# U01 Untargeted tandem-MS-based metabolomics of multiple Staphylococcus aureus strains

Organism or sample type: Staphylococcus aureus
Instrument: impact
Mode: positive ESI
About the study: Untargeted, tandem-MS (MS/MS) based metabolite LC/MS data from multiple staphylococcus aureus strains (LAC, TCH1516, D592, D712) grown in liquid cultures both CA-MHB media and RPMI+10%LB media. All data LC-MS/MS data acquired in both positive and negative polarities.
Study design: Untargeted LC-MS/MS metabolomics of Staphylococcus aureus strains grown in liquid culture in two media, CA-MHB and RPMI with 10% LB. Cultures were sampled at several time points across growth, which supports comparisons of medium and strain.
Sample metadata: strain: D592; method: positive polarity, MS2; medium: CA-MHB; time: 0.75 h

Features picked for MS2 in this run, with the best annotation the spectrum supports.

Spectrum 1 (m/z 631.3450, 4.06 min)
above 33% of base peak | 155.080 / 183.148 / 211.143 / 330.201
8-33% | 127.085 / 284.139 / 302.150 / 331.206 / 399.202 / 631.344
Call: Likely formula C31H46N6O8 ([M+H]+, ion C31H47N6O8+). Likely class: Polypeptides.
Fragment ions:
631.344: C31H47N6O8+ (precursor)
330.201: C15H28N3O5+
302.150: C16H20N3O3+
284.139: C16H18N3O2+
211.143: C11H19N2O2+
183.148: C10H19N2O+
155.080: C7H11N2O2+

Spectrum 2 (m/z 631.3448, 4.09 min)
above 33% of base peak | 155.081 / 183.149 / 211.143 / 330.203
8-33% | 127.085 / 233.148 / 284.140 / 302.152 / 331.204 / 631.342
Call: Likely formula C31H46N6O8 ([M+H]+, ion C31H47N6O8+). Likely class: Polypeptides.
Fragment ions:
631.342: C31H47N6O8+ (precursor)
211.143: C11H19N2O2+
183.149: C10H19N2O+
155.081: C7H11N2O2+

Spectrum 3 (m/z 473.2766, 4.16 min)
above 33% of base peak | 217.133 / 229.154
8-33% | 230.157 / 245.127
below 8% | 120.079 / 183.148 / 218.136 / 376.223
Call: Likely formula C25H36N4O5 ([M+H]+, ion C25H37N4O5+). Likely class: Polypeptides.
Ranked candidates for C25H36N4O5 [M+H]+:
CCC(C)C(NC(=O)C1CCCN1C(=O)C(Cc1ccccc1)NC(=O)C1CCCN1)C(=O)O (in silico) (19%)
CC(C)CC(NC(=O)C1CCCN1C(=O)C(Cc1ccccc1)NC(=O)C1CCCN1)C(=O)O (in silico) (3%)
other (78%)
Fragment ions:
376.223: C20H30N3O4+
245.127: C14H17N2O2+
229.154: C11H21N2O3+
217.133: C13H17N2O+
183.148: C10H19N2O+
120.079: C8H10N+

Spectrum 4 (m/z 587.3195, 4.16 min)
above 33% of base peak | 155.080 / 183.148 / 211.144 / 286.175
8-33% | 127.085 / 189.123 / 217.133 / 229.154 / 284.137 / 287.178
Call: Likely formula C29H42N6O7 ([M+H]+, ion C29H43N6O7+). Likely class: Polypeptides.
Ranked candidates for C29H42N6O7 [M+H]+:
CC(C)CC(NC(=O)C1CCCN1C(=O)C(Cc1ccccc1)NC(=O)C1CCCN1C(=O)CN)C(=O)NCC(=O)O (in silico) (13%)
CCC(C)C(NC(=O)C1CCCN1C(=O)C(Cc1ccccc1)NC(=O)C1CCCN1C(=O)CN)C(=O)NCC(=O)O (in silico) (6%)
other (81%)
Fragment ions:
286.175: C13H24N3O4+
284.137: C16H18N3O2+
229.154: C11H21N2O3+
217.133: C13H17N2O+
211.144: C11H19N2O2+
189.123: C8H17N2O3+
183.148: C10H19N2O+
155.080: C7H11N2O2+

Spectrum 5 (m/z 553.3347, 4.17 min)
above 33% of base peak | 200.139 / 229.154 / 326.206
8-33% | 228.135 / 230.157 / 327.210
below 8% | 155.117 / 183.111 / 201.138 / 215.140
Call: Likely formula C26H44N6O7 ([M+H]+, ion C26H45N6O7+). Likely class: Polypeptides.
Ranked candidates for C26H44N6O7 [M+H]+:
CCC(C)C(NC(=O)C(N)CC(N)=O)C(=O)N1CCCC1C(=O)N1CCCC1C(=O)NC(CC(C)C)C(=O)O (30%)
CCC(C)C(NC(=O)C1CCCN1C(=O)C1CCCN1C(=O)C(NC(=O)C(N)CC(N)=O)C(C)CC)C(=O)O (in silico) (8%)
other (62%)
Fragment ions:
326.206: C16H28N3O4+
229.154: C11H21N2O3+
201.138: C13H17N2+
200.139: C9H18N3O2+
183.111: C9H15N2O2+
155.117: C8H15N2O+

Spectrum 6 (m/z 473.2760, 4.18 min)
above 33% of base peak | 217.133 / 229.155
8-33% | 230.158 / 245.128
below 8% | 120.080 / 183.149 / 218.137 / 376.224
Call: Likely formula C25H36N4O5 ([M+H]+, ion C25H37N4O5+). Likely class: Polypeptides.
Ranked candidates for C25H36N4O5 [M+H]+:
CCC(C)C(NC(=O)C1CCCN1C(=O)C(Cc1ccccc1)NC(=O)C1CCCN1)C(=O)O (in silico) (19%)
CC(C)CC(NC(=O)C1CCCN1C(=O)C(Cc1ccccc1)NC(=O)C1CCCN1)C(=O)O (in silico) (3%)
other (78%)
Fragment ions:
245.128: C14H17N2O2+
229.155: C11H21N2O3+
217.133: C13H17N2O+
183.149: C10H19N2O+
120.080: C8H10N+

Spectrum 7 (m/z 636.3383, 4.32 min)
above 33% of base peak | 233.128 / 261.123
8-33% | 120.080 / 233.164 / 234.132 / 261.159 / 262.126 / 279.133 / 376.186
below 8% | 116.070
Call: Likely formula C34H45N5O7 ([M+H]+, ion C34H46N5O7+).
Ranked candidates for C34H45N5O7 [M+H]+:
CCC(C)C(NC(=O)C(N)Cc1ccccc1)C(=O)N1CCCC1C(=O)NC(Cc1ccc(O)cc1)C(=O)N1CCCC1C(=O)O (in silico) (7%)
CC(C)CC(NC(=O)C(N)Cc1ccccc1)C(=O)N1CCCC1C(=O)NC(Cc1ccc(O)cc1)C(=O)N1CCCC1C(=O)O (in silico) (5%)
other (88%)
Fragment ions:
279.133: C14H19N2O4+
261.159: C15H21N2O2+
261.123: C14H17N2O3+
233.164: C14H21N2O+
233.128: C13H17N2O2+
120.080: C8H10N+
116.070: C5H10NO2+

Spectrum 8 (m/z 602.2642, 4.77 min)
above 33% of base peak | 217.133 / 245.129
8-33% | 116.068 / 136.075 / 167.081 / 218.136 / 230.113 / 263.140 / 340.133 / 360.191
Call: Likely formula C29H39N5O7S ([M+H]+, ion C29H40N5O7S+).
Ranked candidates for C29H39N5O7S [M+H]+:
CSCCC(NC(=O)C1CCC(=O)N1)C(=O)N1CCCC1C(=O)NC(Cc1ccccc1)C(=O)N1CCCC1C(=O)O (in silico) (22%)
other (78%)
Fragment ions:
230.113: C9H16N3O4+
217.133: C13H17N2O+
167.081: C8H11N2O2+
136.075: C8H10NO+

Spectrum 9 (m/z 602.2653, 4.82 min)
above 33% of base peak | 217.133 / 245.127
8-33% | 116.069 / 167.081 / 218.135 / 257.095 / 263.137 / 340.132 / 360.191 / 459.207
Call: Likely formula C29H39N5O7S ([M+H]+, ion C29H40N5O7S+).
Ranked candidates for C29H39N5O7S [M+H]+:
CSCCC(NC(=O)C1CCC(=O)N1)C(=O)N1CCCC1C(=O)NC(Cc1ccccc1)C(=O)N1CCCC1C(=O)O (in silico) (22%)
other (78%)
Fragment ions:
263.137: C14H19N2O3+
245.127: C14H17N2O2+
217.133: C13H17N2O+
167.081: C8H11N2O2+

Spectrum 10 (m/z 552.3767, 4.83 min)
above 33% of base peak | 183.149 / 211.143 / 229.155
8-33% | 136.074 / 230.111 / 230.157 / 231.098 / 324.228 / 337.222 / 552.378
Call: Likely formula C28H49N5O6 ([M+H]+, ion C28H50N5O6+).
Ranked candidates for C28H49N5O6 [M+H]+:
CC(C)CC(N)C(=O)N1CCCC1C(=O)NC(CC(C)C)C(=O)N1CCCC1C(=O)NC(CC(C)C)C(=O)O (11%)
CCC(C)C(N)C(=O)N1CCCC1C(=O)NC(C(=O)N1CCCC1C(=O)NC(C(=O)O)C(C)CC)C(C)CC (in silico) (4%)
other (85%)
Fragment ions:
552.378: C28H50N5O6+ (precursor)
337.222: C17H29N4O3+
324.228: C17H30N3O3+
230.111: C9H16N3O4+
229.155: C11H21N2O3+
211.143: C11H19N2O2+
183.149: C10H19N2O+
136.074: C8H10NO+

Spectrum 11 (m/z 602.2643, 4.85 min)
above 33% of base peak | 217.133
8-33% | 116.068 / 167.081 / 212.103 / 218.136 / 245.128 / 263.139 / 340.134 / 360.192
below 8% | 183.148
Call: Likely formula C29H39N5O7S ([M+H]+, ion C29H40N5O7S+).
Ranked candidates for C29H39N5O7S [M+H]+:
CSCCC(NC(=O)C1CCC(=O)N1)C(=O)N1CCCC1C(=O)NC(Cc1ccccc1)C(=O)N1CCCC1C(=O)O (in silico) (22%)
other (78%)
Fragment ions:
340.134: C20H22NO2S+
263.139: C14H19N2O3+
245.128: C14H17N2O2+
217.133: C13H17N2O+
183.148: C10H19N2O+
167.081: C8H11N2O2+

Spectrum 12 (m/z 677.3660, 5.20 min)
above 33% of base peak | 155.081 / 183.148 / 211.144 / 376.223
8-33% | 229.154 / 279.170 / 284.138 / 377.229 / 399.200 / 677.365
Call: Likely formula C36H48N6O7 ([M+H]+, ion C36H49N6O7+). Likely class: Polypeptides.
Fragment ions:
677.365: C36H49N6O7+ (precursor)
399.200: C21H27N4O4+
284.138: C16H18N3O2+
279.170: C15H23N2O3+
229.154: C11H21N2O3+
211.144: C11H19N2O2+
183.148: C10H19N2O+
155.081: C7H11N2O2+

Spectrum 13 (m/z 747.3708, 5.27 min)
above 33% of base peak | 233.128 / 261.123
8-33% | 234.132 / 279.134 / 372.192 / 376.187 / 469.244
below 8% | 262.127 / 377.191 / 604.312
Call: Likely formula C39H50N6O9 ([M+H]+, ion C39H51N6O9+). Likely class: Polypeptides.
Fragment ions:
261.123: C14H17N2O3+
233.128: C13H17N2O2+

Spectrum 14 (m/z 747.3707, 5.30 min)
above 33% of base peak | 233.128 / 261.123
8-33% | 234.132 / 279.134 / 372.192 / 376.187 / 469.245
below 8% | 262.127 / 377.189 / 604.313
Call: Likely formula C39H50N6O9 ([M+H]+, ion C39H51N6O9+). Likely class: Polypeptides.
Fragment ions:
261.123: C14H17N2O3+
233.128: C13H17N2O2+

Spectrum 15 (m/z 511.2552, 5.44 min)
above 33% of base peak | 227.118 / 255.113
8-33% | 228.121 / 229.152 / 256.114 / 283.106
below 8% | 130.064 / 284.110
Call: Likely formula C27H34N4O6 ([M+H]+, ion C27H35N4O6+).
Fragment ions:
283.106: C16H15N2O3+
255.113: C15H15N2O2+
229.152: C11H21N2O3+
227.118: C14H15N2O+
130.064: C9H8N+

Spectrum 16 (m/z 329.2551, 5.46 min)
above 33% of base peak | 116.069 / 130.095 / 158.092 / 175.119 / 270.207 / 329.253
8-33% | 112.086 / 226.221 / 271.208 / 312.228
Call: [M+H]+, C16H32N4O3, CCCCCCCCCC(=O)NC(CCCN=C(N)N)C(=O)O, C10:0 N-Acyl Arginine [level 2].
Fragment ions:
329.253: C16H33N4O3+ (precursor)
312.228: C16H30N3O3+
270.207: C15H28NO3+ (piece *CCCC(NC(=O)CCCCCCCCC)C(=O)O)
158.092: C6H12N3O2+ (piece *C(CCCN=C(N)N)C(=O)O)
112.086: C5H10N3+

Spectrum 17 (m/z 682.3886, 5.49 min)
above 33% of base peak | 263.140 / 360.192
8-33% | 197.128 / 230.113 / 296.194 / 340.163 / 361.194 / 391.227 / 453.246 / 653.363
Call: Unknown.

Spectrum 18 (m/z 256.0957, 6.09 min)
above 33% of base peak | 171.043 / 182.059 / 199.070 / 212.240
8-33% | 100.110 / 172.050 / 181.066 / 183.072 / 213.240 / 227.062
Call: The ion is C15H14NO3+. Likely class: Carboxylic acids and derivatives.
Fragment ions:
182.059: C12H8NO+
171.043: C11H7O2+

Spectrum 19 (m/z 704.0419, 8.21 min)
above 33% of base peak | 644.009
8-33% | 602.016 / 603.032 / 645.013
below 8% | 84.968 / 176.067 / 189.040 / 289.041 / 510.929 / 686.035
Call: Formula C19H21ClF3N3O20 ([M+H]+), rings plus double bonds: 9. No structure assigned.
Fragment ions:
686.035: C19H20ClF3N3O19+
644.009: C18H18ClF3NO19+
84.968: H2ClO3+
